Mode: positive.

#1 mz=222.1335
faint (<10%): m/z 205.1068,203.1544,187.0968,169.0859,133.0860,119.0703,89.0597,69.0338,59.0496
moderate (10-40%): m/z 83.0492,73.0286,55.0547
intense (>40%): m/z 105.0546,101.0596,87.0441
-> Fragment formulas: 101.0596 C5H9O2+, 87.0441 C4H7O2+. Likely formula C9H16O5 ([M+NH4]+, ion C9H20NO5+). Confidence 0.95. tR 2.0 min.
Chance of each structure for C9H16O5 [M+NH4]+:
  0.10 3-(3-hydroxybutanoyloxy)pentanoic acid, CCC(CC(=O)O)OC(=O)CC(C)O
  0.04 3-(3-hydroxypentanoyloxy)butanoic acid, CCC(O)CC(=O)OC(C)CC(=O)O
  0.86 other

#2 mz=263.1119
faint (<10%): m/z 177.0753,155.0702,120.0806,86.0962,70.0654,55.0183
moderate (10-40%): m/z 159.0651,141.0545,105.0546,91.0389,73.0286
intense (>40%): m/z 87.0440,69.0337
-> Main product ions: 87.0440 C4H7O2+, 69.0337 C4H5O+. Likely formula C11H18O7 ([M+H]+, ion C11H19O7+). Confidence 0.96. tR 2.0 min.
Chance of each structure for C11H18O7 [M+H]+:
  0.12 CC(CC(=O)O)OC(=O)CC(C)OC(=O)CCO (in silico)
  0.07 CC(O)CC(=O)OC(C)CC(=O)OC(C)C(=O)O
  0.81 other

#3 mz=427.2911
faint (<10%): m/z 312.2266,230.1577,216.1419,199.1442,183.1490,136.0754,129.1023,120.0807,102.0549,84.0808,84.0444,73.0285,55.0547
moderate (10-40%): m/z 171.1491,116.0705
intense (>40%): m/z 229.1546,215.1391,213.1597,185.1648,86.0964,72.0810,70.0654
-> Main product ions: 229.1546 C11H21N2O3+, 72.0810 C4H10N+, 70.0654 C4H8N+. Likely formula C21H38N4O5 ([M+H]+, ion C21H39N4O5+). Confidence 0.97. tR 2.0 min.

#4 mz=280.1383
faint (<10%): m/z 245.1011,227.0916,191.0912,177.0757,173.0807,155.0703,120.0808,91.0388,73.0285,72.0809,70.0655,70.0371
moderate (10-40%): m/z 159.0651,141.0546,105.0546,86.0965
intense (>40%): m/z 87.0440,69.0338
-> Likely formula C11H18O7 ([M+NH4]+, ion C11H22NO7+). Confidence 1.00. tR 2.0 min.
Chance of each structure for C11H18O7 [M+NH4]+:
  0.14 CC(O)CC(=O)OC(C)CC(=O)OC(C)C(=O)O
  0.07 CC(CC(=O)O)OC(=O)CC(C)OC(=O)CCO (in silico)
  0.04 3-[3-(4-hydroxybutanoyloxy)propanoyloxy]butanoic acid, CC(CC(=O)O)OC(=O)CCOC(=O)CCCO
  0.75 other

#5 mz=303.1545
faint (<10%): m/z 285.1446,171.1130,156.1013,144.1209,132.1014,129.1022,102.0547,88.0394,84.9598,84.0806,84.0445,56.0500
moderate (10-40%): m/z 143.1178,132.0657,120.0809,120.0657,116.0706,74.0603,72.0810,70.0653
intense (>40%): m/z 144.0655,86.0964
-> Likely formula C13H22N2O6 ([M+H]+, ion C13H23N2O6+). Confidence 0.99. tR 2.1 min.

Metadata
Source given for the study: environmental samples
MS platform: Q Exactive
Preparation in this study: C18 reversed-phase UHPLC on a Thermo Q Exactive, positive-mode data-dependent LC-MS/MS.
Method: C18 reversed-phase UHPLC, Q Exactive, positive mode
Project: EMP 500 Metabolomics
